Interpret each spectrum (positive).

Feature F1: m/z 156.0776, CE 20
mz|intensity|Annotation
110.071|100|C5H8N3+ histidine immonium
83.060|20|C4H7N2+ (loss of C2H3NO2)
93.045|12|C5H5N2+ (loss of CH5NO2)
156.077|9|precursor
82.053|9|
95.060|9|C5H7N2+ (loss of CH3NO2)
111.075|6|
81.044|3|C4H5N2+ (loss of C2H5NO2)
-> C6H9N3O2, seen as [M+H]+. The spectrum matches histidine, NC(Cc1cnc[nH]1)C(=O)O (MSI level 2). Class: Organic acids and derivatives / Carboxylic acids and derivatives. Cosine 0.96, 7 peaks. Eluted at 12.2 min.

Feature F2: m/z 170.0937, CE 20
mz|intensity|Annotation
124.087|100|C6H10N3+ (loss of CH2O2)
96.068|98|
109.076|54|C6H9N2+ (loss of CH3NO2)
170.092|49|precursor
95.060|42|C5H7N2+ (loss of C2H5NO2)
97.075|21|C5H9N2+ (loss of C2H3NO2)
-> Likely formula C7H11N3O2 ([M+H]+, ion C7H12N3O2+). Likely class: Carboxylic acids and derivatives. Eluted at 12.2 min.
Possible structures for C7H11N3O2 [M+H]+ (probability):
  1-Methyl-L-histidine, Cn1cnc(CC(N)C(=O)O)c1, p=0.29
  3-methylhistidine, Cn1cncc1CC(N)C(=O)O, p=0.12
  none of these, p=0.59

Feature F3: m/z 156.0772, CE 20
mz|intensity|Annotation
110.071|100|C5H8N3+ histidine immonium
83.060|24|C4H7N2+ (loss of C2H3NO2)
93.045|14|C5H5N2+ (loss of CH5NO2)
156.076|10|precursor
82.053|8|
95.061|7|C5H7N2+ (loss of CH3NO2)
111.075|6|
98.976|3|
-> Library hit: histidine; C6H9N3O2; [M+H]+; NC(Cc1cnc[nH]1)C(=O)O. Regioisomers cannot be ruled out by MS2. Compound class: Organic acids and derivatives > Carboxylic acids and derivatives. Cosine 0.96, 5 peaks. Eluted at 13.4 min.

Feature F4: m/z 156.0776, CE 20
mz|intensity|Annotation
110.071|100|C5H8N3+ histidine immonium
83.060|19|C4H7N2+ (loss of C2H3NO2)
93.045|12|C5H5N2+ (loss of CH5NO2)
156.077|10|precursor
95.060|9|C5H7N2+ (loss of CH3NO2)
82.053|7|
111.074|5|
81.045|4|C4H5N2+ (loss of C2H5NO2)
-> Level 2: histidine | C6H9N3O2 | [M+H]+ | NC(Cc1cnc[nH]1)C(=O)O. Belongs to Organic acids and derivatives / Carboxylic acids and derivatives. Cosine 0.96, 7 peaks. Eluted at 12.5 min.

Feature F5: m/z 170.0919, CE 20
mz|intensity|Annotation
124.087|100|C6H10N3+ (loss of CH2O2)
96.068|93|
170.092|54|precursor
109.077|35|C6H9N2+ (loss of CH3NO2)
95.060|24|C5H7N2+ (loss of C2H5NO2)
-> Likely formula C7H11N3O2 ([M+H]+, ion C7H12N3O2+). Likely class: Carboxylic acids and derivatives. Eluted at 12.1 min.
Possible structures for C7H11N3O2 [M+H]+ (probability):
  1-Methyl-L-histidine, Cn1cnc(CC(N)C(=O)O)c1, p=0.30
  none of these, p=0.70

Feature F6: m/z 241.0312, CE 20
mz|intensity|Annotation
120.011|100|C3H6NO2S+
151.984|61|C3H6NO2S2+ (loss of C3H7NO2)
74.023|61|C2H4NO2+
122.028|38|C3H8NO2S+
74.006|33|C2H4NS+
241.029|15|precursor
153.979|8|
121.015|6|
-> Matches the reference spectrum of Cystine. Formula C6H12N2O4S2, ion [M+H]+, structure NC(CSSCC(N)C(=O)O)C(=O)O. Compound class: Organic acids and derivatives / Carboxylic acids and derivatives. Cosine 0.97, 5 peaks. Eluted at 12.0 min.

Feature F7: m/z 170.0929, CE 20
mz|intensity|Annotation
124.087|100|C6H10N3+ (loss of CH2O2)
96.068|59|
170.092|43|precursor
109.077|41|C6H9N2+ (loss of CH3NO2)
95.061|18|C5H7N2+ (loss of C2H5NO2)
-> Likely formula C7H11N3O2 ([M+H]+, ion C7H12N3O2+). Likely class: Carboxylic acids and derivatives. Eluted at 12.1 min.
Possible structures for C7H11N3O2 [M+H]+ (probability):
  1-Methyl-L-histidine, Cn1cnc(CC(N)C(=O)O)c1, p=0.39
  3-methylhistidine, Cn1cncc1CC(N)C(=O)O, p=0.29
  none of these, p=0.32

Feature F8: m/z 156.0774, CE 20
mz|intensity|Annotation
110.071|100|C5H8N3+ histidine immonium
83.060|22|C4H7N2+ (loss of C2H3NO2)
93.044|12|C5H5N2+ (loss of CH5NO2)
82.053|10|
156.076|9|precursor
95.060|8|C5H7N2+ (loss of CH3NO2)
111.074|6|
111.055|4|C5H7N2O+ (loss of CH3NO)
-> C6H9N3O2, seen as [M+H]+. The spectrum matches histidine, NC(Cc1cnc[nH]1)C(=O)O (MSI level 2). (Carboxylic acids and derivatives). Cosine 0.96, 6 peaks. Eluted at 12.9 min.

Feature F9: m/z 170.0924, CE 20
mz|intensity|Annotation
96.068|100|
124.087|44|C6H10N3+ (loss of CH2O2)
109.076|43|C6H9N2+ (loss of CH3NO2)
170.092|39|precursor
95.060|24|C5H7N2+ (loss of C2H5NO2)
97.077|20|C5H9N2+ (loss of C2H3NO2)
-> Likely formula C7H11N3O2 ([M+H]+, ion C7H12N3O2+). Likely class: Carboxylic acids and derivatives. Eluted at 12.5 min.
Possible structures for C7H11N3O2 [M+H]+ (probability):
  1-Methyl-L-histidine, Cn1cnc(CC(N)C(=O)O)c1, p=0.30
  none of these, p=0.70

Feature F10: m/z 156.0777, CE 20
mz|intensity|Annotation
110.072|100|C5H8N3+ histidine immonium
83.060|19|C4H7N2+ (loss of C2H3NO2)
93.045|11|C5H5N2+ (loss of CH5NO2)
156.077|11|precursor
82.053|9|
95.061|8|C5H7N2+ (loss of CH3NO2)
111.075|5|
-> Level 2: histidine | C6H9N3O2 | [M+H]+ | NC(Cc1cnc[nH]1)C(=O)O Regioisomers cannot be ruled out by MS2. (Carboxylic acids and derivatives). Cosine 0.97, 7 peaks. Eluted at 12.0 min.

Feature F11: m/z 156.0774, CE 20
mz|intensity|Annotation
110.071|100|C5H8N3+ histidine immonium
83.060|20|C4H7N2+ (loss of C2H3NO2)
82.052|11|
156.076|10|precursor
95.060|9|C5H7N2+ (loss of CH3NO2)
93.045|9|C5H5N2+ (loss of CH5NO2)
111.074|6|
98.975|3|
-> [M+H]+, C6H9N3O2, NC(Cc1cnc[nH]1)C(=O)O, histidine [level 2]. Compound class: Carboxylic acids and derivatives. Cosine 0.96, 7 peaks. Eluted at 13.6 min.

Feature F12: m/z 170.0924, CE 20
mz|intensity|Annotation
96.068|100|
170.092|54|precursor
95.061|40|C5H7N2+ (loss of C2H5NO2)
109.076|30|C6H9N2+ (loss of CH3NO2)
126.102|23|C6H12N3+ (loss of CO2)
97.075|17|C5H9N2+ (loss of C2H3NO2)
124.086|14|
-> C7H11N3O2, seen as [M+H]+. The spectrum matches 3-methylhistidine, Cn1cncc1CC(N)C(=O)O (MSI level 2). No standard was run, so an isomer is possible. Belongs to Organic acids and derivatives > Carboxylic acids and derivatives. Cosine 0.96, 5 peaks. Eluted at 13.1 min.

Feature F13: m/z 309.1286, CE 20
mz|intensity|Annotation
273.109|100|C11H17N2O6+ (loss of 2 H2O)
130.050|88|C5H8NO3+
291.120|87|C11H19N2O7+ (loss of H2O)
97.028|59|C5H5O2+
309.130|51|precursor
225.085|47|
208.060|35|C10H10NO4+
295.168|28|
-> Likely formula C11H20N2O8 ([M+H]+, ion C11H21N2O8+). Likely class: Carboxylic acids and derivatives. Eluted at 12.7 min.
Possible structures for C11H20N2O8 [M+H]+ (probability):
  NC(=O)CCC(NCC(=O)C(O)C(O)C(O)CO)C(=O)O, p=0.45
  NC(=O)CCC(NC(C=O)C(O)C(O)C(O)CO)C(=O)O (in silico), p=0.03
  none of these, p=0.52

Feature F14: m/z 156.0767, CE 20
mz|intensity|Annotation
110.072|100|C5H8N3+ histidine immonium
83.060|19|C4H7N2+ (loss of C2H3NO2)
93.045|14|C5H5N2+ (loss of CH5NO2)
156.076|12|precursor
95.061|11|C5H7N2+ (loss of CH3NO2)
82.053|9|
98.976|7|
111.073|4|
-> C6H9N3O2, seen as [M+H]+. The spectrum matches histidine, C(c1cnc[nH]1)C(N)C(=O)O (MSI level 2). Compound class: Organic acids and derivatives > Carboxylic acids and derivatives. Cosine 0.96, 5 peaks. Eluted at 14.2 min.

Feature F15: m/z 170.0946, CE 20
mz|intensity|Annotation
96.068|100|
124.087|73|C6H10N3+ (loss of CH2O2)
170.092|69|precursor
109.075|42|C6H9N2+ (loss of CH3NO2)
95.060|33|C5H7N2+ (loss of C2H5NO2)
83.059|24|C4H7N2+ (loss of C3H5NO2)
-> Likely formula C7H11N3O2 ([M+H]+, ion C7H12N3O2+). Likely class: Carboxylic acids and derivatives. Eluted at 12.3 min.
Possible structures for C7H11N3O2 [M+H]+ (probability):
  1-Methyl-L-histidine, Cn1cnc(CC(N)C(=O)O)c1, p=0.39
  3-methylhistidine, Cn1cncc1CC(N)C(=O)O, p=0.29
  none of these, p=0.32

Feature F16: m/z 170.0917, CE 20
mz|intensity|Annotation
96.069|100|
170.092|46|precursor
124.086|38|
109.077|37|C6H9N2+ (loss of CH3NO2)
95.061|32|C5H7N2+ (loss of C2H5NO2)
126.102|24|C6H12N3+ (loss of CO2)
97.075|19|
-> [M+H]+ of 3-methylhistidine (C7H11N3O2); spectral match. Cn1cncc1CC(N)C(=O)O The isomer 1-Methyl-L-histidine (Cn1cnc(CC(N)C(=O)O)c1) fits about as well. Class: Organic acids and derivatives > Carboxylic acids and derivatives. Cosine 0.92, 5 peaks. Eluted at 13.0 min.

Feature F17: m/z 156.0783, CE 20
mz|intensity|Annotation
110.071|100|C5H8N3+ histidine immonium
83.060|24|C4H7N2+ (loss of C2H3NO2)
93.045|13|C5H5N2+ (loss of CH5NO2)
156.076|12|precursor
95.061|9|C5H7N2+ (loss of CH3NO2)
82.053|8|
111.075|7|
81.044|4|C4H5N2+ (loss of C2H5NO2)
68.049|3|C4H6N+ (loss of C2H4N2O2)
-> Neutral formula C6H9N3O2 ([M+H]+); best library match histidine, SMILES C(N)(Cc1cnc[nH]1)C(=O)O. Class: Organic acids and derivatives / Carboxylic acids and derivatives. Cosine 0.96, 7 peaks. Eluted at 13.6 min.

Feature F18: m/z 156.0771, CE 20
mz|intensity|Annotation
110.071|100|C5H8N3+ histidine immonium
83.060|20|C4H7N2+ (loss of C2H3NO2)
82.052|11|
93.045|11|C5H5N2+ (loss of CH5NO2)
156.076|10|precursor
95.060|8|C5H7N2+ (loss of CH3NO2)
111.074|6|
-> histidine, C6H9N3O2, [M+H]+, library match (level 2). SMILES C(c1cnc[nH]1)C(N)C(=O)O. Belongs to Organic acids and derivatives / Carboxylic acids and derivatives. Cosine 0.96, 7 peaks. Eluted at 12.6 min.

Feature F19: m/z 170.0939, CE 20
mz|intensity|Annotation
96.068|100|
124.087|48|C6H10N3+ (loss of CH2O2)
170.092|47|precursor
109.076|43|C6H9N2+ (loss of CH3NO2)
95.061|34|C5H7N2+ (loss of C2H5NO2)
126.102|30|C6H12N3+ (loss of CO2)
83.061|19|C4H7N2+ (loss of C3H5NO2)
97.076|17|C5H9N2+ (loss of C2H3NO2)
-> Likely formula C7H11N3O2 ([M+H]+, ion C7H12N3O2+). Likely class: Carboxylic acids and derivatives. Eluted at 12.4 min.
Possible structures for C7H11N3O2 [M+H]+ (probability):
  1-Methyl-L-histidine, Cn1cnc(CC(N)C(=O)O)c1, p=0.30
  3-methylhistidine, Cn1cncc1CC(N)C(=O)O, p=0.12
  none of these, p=0.58

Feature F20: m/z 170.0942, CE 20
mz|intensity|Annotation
96.068|100|
170.092|89|precursor
124.087|70|C6H10N3+ (loss of CH2O2)
109.076|56|C6H9N2+ (loss of CH3NO2)
-> Likely formula C7H11N3O2 ([M+H]+, ion C7H12N3O2+). Likely class: Carboxylic acids and derivatives. Eluted at 13.6 min.
Possible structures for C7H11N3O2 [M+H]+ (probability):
  1-Methyl-L-histidine, Cn1cnc(CC(N)C(=O)O)c1, p=0.39
  3-methylhistidine, Cn1cncc1CC(N)C(=O)O, p=0.29
  none of these, p=0.32

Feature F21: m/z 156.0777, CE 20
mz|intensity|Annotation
110.071|100|C5H8N3+ histidine immonium
83.060|21|C4H7N2+ (loss of C2H3NO2)
93.045|13|C5H5N2+ (loss of CH5NO2)
95.061|11|C5H7N2+ (loss of CH3NO2)
82.052|10|
156.077|9|precursor
111.075|6|
81.045|3|C4H5N2+ (loss of C2H5NO2)
-> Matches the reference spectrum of histidine. Formula C6H9N3O2, ion [M+H]+, structure [nH]1cncc1CC(N)C(=O)O. Stereochemistry is not determined. (Carboxylic acids and derivatives). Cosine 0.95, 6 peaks. Eluted at 13.8 min.

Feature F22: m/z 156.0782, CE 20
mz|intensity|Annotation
110.071|100|C5H8N3+ histidine immonium
83.060|18|C4H7N2+ (loss of C2H3NO2)
93.045|13|C5H5N2+ (loss of CH5NO2)
82.053|9|
156.076|9|precursor
95.060|7|C5H7N2+ (loss of CH3NO2)
111.074|7|
-> Neutral formula C6H9N3O2 ([M+H]+); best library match histidine, SMILES c1(CC(N)C(=O)O)cnc[nH]1. Class: Carboxylic acids and derivatives. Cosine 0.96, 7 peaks. Eluted at 12.5 min.

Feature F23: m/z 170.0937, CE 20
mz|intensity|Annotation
96.068|100|
170.092|44|precursor
109.076|42|C6H9N2+ (loss of CH3NO2)
124.086|26|C6H10N3+ (loss of CH2O2)
95.060|21|C5H7N2+ (loss of C2H5NO2)
126.102|19|C6H12N3+ (loss of CO2)
97.075|14|C5H9N2+ (loss of C2H3NO2)
-> Likely formula C7H11N3O2 ([M+H]+, ion C7H12N3O2+). Likely class: Carboxylic acids and derivatives. Eluted at 12.5 min.
Possible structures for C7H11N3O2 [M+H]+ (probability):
  1-Methyl-L-histidine, Cn1cnc(CC(N)C(=O)O)c1, p=0.30
  3-methylhistidine, Cn1cncc1CC(N)C(=O)O, p=0.12
  none of these, p=0.58

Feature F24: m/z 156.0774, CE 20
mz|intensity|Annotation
110.071|100|C5H8N3+ histidine immonium
83.060|19|C4H7N2+ (loss of C2H3NO2)
93.045|11|C5H5N2+ (loss of CH5NO2)
156.077|10|precursor
82.053|9|
95.061|7|C5H7N2+ (loss of CH3NO2)
111.075|6|
-> Neutral formula C6H9N3O2 ([M+H]+); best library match histidine, SMILES NC(Cc1cnc[nH]1)C(=O)O. Compound class: Carboxylic acids and derivatives. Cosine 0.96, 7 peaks. Eluted at 12.3 min.

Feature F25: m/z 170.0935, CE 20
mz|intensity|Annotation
96.068|100|
170.093|54|precursor
109.076|35|C6H9N2+ (loss of CH3NO2)
95.060|33|C5H7N2+ (loss of C2H5NO2)
126.103|31|C6H12N3+ (loss of CO2)
124.086|24|C6H10N3+ (loss of CH2O2)
97.076|23|C5H9N2+ (loss of C2H3NO2)
-> Likely formula C7H11N3O2 ([M+H]+, ion C7H12N3O2+). Likely class: Carboxylic acids and derivatives. Eluted at 13.3 min.
Possible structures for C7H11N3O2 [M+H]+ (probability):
  1-Methyl-L-histidine, Cn1cnc(CC(N)C(=O)O)c1, p=0.30
  3-methylhistidine, Cn1cncc1CC(N)C(=O)O, p=0.12
  none of these, p=0.58

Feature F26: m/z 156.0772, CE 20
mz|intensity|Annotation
110.072|100|C5H8N3+ histidine immonium
83.060|22|C4H7N2+ (loss of C2H3NO2)
93.045|13|C5H5N2+ (loss of CH5NO2)
82.053|10|
95.061|8|C5H7N2+ (loss of CH3NO2)
156.076|8|precursor
111.075|8|
81.045|3|C4H5N2+ (loss of C2H5NO2)
-> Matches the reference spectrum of histidine. Formula C6H9N3O2, ion [M+H]+, structure NC(Cc1cnc[nH]1)C(=O)O. Belongs to Organic acids and derivatives > Carboxylic acids and derivatives. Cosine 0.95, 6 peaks. Eluted at 13.5 min.

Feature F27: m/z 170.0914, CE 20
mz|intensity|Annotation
124.086|100|C6H10N3+ (loss of CH2O2)
96.069|72|
170.093|54|precursor
109.076|35|C6H9N2+ (loss of CH3NO2)
97.075|24|C5H9N2+ (loss of C2H3NO2)
95.060|22|C5H7N2+ (loss of C2H5NO2)
-> Likely formula C7H11N3O2 ([M+H]+, ion C7H12N3O2+). Likely class: Carboxylic acids and derivatives. Eluted at 12.1 min.
Possible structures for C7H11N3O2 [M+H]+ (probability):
  1-Methyl-L-histidine, Cn1cnc(CC(N)C(=O)O)c1, p=0.30
  none of these, p=0.70

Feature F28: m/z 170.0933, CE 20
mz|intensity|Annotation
96.068|100|
124.087|93|C6H10N3+ (loss of CH2O2)
170.092|65|precursor
109.076|38|C6H9N2+ (loss of CH3NO2)
95.061|35|C5H7N2+ (loss of C2H5NO2)
83.060|27|C4H7N2+ (loss of C3H5NO2)
-> Likely formula C7H11N3O2 ([M+H]+, ion C7H12N3O2+). Likely class: Carboxylic acids and derivatives. Eluted at 12.2 min.
Possible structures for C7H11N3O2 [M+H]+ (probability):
  1-Methyl-L-histidine, Cn1cnc(CC(N)C(=O)O)c1, p=0.39
  3-methylhistidine, Cn1cncc1CC(N)C(=O)O, p=0.29
  none of these, p=0.32

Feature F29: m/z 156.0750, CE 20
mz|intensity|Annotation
110.071|100|C5H8N3+ histidine immonium
83.060|21|C4H7N2+ (loss of C2H3NO2)
93.045|10|C5H5N2+ (loss of CH5NO2)
82.053|10|
156.076|9|precursor
95.060|8|C5H7N2+ (loss of CH3NO2)
111.075|6|
-> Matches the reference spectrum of histidine. Formula C6H9N3O2, ion [M+H]+, structure NC(Cc1cnc[nH]1)C(=O)O. Isomers are not excluded. Compound class: Carboxylic acids and derivatives. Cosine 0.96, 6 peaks. Eluted at 13.6 min.

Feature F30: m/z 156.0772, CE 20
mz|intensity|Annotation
110.071|100|C5H8N3+ histidine immonium
83.060|19|C4H7N2+ (loss of C2H3NO2)
93.045|12|C5H5N2+ (loss of CH5NO2)
82.052|10|
95.061|9|C5H7N2+ (loss of CH3NO2)
156.076|9|precursor
111.074|5|
-> [M+H]+, C6H9N3O2, NC(Cc1cnc[nH]1)C(=O)O, histidine [level 2] A positional isomer or stereoisomer could give the same spectrum. (Organic acids and derivatives > Carboxylic acids and derivatives). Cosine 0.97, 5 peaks. Eluted at 13.9 min.

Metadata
Organism or sample type: Homo sapiens
Instrument: Bruker Impact II QqTOF
Clinical group: compensated NAFLD-related cirrhosis
Method: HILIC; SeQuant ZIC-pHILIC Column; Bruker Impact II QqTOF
Material: serum
Run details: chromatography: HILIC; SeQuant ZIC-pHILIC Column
Study: Cirrhosis-related metabolomics study
